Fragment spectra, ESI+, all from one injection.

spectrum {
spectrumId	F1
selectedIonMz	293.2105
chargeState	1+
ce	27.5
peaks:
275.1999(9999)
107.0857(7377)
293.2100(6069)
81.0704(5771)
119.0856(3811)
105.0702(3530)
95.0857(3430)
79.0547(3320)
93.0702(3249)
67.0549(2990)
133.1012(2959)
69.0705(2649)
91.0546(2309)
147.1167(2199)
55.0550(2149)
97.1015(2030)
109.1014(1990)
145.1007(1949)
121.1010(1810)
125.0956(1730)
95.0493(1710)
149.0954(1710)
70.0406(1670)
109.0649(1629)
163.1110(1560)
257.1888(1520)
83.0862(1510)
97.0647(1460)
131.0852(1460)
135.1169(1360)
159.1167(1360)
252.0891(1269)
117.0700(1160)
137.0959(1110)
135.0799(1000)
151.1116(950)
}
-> The ion is C18H29O3+.

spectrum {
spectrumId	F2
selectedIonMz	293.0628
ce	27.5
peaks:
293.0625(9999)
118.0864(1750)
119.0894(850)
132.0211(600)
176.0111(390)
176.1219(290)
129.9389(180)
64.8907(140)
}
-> Unknown.

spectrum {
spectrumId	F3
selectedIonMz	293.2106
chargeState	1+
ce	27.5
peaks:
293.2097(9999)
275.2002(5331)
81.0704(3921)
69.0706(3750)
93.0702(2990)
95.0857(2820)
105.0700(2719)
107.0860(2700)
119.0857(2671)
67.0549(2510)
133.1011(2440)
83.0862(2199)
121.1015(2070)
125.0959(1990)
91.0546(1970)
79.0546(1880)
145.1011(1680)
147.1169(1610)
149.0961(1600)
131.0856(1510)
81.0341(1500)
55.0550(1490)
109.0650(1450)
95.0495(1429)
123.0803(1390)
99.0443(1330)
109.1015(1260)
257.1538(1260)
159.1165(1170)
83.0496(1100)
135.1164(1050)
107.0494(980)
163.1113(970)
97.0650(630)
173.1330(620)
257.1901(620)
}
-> C18H29O3+; most likely C18H28O3 as [M+H]+. No structure assigned.

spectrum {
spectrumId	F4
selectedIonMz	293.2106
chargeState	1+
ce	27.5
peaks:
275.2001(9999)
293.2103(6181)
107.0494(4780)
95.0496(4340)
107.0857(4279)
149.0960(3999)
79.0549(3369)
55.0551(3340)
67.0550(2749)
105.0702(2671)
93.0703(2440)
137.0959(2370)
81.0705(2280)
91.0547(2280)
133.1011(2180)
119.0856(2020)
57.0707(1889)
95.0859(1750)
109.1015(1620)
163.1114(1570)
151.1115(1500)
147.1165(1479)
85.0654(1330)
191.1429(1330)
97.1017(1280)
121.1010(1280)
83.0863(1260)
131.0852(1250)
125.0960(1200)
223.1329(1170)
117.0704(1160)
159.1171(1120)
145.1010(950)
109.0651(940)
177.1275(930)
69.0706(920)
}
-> The ion is C18H29O3+.

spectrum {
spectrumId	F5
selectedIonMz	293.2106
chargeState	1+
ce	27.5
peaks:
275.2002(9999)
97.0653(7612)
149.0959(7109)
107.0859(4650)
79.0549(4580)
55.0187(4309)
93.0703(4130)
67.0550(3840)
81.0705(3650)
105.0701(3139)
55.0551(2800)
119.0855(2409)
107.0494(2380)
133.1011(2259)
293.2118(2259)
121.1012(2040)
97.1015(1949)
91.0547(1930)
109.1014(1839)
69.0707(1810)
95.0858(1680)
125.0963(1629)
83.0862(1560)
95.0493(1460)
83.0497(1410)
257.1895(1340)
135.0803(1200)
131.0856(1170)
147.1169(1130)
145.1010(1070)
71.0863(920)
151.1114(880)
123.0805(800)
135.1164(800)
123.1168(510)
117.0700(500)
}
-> The ion is C18H29O3+. Class: Fatty Acyls.

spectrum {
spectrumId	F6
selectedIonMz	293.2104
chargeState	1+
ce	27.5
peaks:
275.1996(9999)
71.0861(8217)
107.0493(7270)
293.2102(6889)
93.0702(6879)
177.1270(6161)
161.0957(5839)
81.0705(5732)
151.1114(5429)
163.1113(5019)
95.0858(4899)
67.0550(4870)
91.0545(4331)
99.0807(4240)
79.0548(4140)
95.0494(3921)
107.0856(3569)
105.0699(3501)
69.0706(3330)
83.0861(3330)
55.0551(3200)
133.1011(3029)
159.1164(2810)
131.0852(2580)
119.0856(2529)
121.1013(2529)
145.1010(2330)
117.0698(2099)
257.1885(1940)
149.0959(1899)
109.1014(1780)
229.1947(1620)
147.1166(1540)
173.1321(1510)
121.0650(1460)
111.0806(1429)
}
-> The ion is C18H29O3+.

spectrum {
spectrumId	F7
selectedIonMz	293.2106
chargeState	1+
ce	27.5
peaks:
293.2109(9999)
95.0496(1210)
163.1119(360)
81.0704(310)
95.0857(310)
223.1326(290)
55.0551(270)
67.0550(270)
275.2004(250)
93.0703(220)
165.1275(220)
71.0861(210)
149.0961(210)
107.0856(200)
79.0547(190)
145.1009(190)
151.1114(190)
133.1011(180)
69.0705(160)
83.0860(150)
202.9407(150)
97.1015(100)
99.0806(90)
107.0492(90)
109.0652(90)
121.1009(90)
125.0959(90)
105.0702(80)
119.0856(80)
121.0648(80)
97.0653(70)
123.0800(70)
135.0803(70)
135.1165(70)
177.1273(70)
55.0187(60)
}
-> The ion is C18H29O3+.

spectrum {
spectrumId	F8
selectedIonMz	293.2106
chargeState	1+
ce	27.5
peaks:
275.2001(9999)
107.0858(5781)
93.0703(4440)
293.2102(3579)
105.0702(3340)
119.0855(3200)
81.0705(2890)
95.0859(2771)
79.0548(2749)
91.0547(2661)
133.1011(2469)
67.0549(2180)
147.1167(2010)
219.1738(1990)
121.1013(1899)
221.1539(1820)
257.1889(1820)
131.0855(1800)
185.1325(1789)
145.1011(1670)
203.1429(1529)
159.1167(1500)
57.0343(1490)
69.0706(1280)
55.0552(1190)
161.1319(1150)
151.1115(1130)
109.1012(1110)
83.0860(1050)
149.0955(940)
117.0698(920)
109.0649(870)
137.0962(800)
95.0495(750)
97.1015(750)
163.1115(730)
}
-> The ion is C18H29O3+.

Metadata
Organism listed for the study: Oryza sativa
MS platform: Q Exactive
Project: Reference metabolome of Oryza sativa, several tissues, redundant spectra removed
